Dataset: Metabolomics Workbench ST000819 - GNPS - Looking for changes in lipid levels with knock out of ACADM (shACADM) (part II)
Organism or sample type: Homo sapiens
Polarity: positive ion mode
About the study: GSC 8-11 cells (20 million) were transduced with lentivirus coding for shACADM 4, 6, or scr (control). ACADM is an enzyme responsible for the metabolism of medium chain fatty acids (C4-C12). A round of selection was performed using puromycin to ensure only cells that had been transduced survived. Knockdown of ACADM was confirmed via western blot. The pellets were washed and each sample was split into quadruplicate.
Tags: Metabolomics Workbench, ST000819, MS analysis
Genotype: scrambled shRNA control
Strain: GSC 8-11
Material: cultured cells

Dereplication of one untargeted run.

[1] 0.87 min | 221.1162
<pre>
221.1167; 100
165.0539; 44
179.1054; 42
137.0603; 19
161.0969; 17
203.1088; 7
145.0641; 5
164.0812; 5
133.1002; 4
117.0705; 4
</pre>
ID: The ion is C13H17O3+. May be an in-source fragment. Confidence 0.97.

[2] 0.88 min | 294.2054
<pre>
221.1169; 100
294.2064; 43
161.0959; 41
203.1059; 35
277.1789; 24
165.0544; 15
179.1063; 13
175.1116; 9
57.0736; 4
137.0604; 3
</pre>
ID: The ion is C17H28NO3+. Likely class: Benzene and substituted derivatives. Confidence 1.00.

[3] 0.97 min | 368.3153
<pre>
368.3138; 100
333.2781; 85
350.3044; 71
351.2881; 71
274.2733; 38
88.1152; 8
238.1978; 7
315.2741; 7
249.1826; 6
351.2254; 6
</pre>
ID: The ion is C22H42NO3+. Confidence 0.99.

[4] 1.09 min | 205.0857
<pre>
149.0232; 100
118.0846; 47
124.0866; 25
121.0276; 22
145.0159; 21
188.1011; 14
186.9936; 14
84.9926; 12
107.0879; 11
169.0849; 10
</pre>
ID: The ion is C12H13O3+. Confidence 0.92.
Candidates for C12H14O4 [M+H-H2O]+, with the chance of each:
- Diethyl phthalate, CCOC(=O)c1ccccc1C(=O)OCC (14%)
- Monobutyl phthalate, CCCCOC(=O)c1ccccc1C(=O)O (4%)
- not listed (82%)

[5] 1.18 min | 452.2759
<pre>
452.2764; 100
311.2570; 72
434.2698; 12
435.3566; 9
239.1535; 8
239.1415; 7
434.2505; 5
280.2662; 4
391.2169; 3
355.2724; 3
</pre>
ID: [M+H]+ of LPE 16:1, C21H42NO7P (rule-based lipid annotation).

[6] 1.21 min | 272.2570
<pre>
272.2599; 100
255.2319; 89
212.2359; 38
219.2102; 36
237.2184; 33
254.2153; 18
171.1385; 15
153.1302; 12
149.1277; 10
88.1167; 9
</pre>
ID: The ion is C16H34NO2+. Confidence 0.97.
Candidates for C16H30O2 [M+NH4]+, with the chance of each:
- 5-hexadecanolide, CCCCCCCCCCCC1CCCC(=O)O1 (5%)
- 5-Dodecyldihydro-2(3H)-furanone, CCCCCCCCCCCCC1CCC(=O)O1 (5%)
- not listed (90%)

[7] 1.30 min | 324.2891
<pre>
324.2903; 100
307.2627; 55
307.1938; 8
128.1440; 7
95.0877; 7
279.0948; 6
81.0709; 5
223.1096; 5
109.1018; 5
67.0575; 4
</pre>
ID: The ion is C20H38NO2+. Confidence 0.99.

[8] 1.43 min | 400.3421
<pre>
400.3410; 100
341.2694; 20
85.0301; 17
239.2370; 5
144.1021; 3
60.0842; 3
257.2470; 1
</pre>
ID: The ion is C23H46NO4+. Likely class: Fatty Acyls. Confidence 1.00.

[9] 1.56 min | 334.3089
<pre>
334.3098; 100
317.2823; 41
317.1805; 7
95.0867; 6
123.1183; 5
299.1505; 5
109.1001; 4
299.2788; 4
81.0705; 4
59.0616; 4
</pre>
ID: The ion is C22H40NO+. Confidence 0.94.

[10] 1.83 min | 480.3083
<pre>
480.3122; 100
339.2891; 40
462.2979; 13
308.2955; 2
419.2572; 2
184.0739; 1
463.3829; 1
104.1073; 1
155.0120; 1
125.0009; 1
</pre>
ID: Fragments are those of a lysophosphatidylethanolamine. Mass fits LPE 18:1, C23H46NO7P, as [M+H]+.

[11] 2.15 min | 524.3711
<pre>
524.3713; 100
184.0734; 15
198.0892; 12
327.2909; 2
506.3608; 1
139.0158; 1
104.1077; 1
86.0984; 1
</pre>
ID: [M+H]+ of LPC 18:0, C26H54NO7P (rule-based lipid annotation).

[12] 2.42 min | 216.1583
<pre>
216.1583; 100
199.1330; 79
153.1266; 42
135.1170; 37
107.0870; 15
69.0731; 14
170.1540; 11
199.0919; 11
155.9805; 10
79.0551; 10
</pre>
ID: The ion is C11H22NO3+. Confidence 0.99.
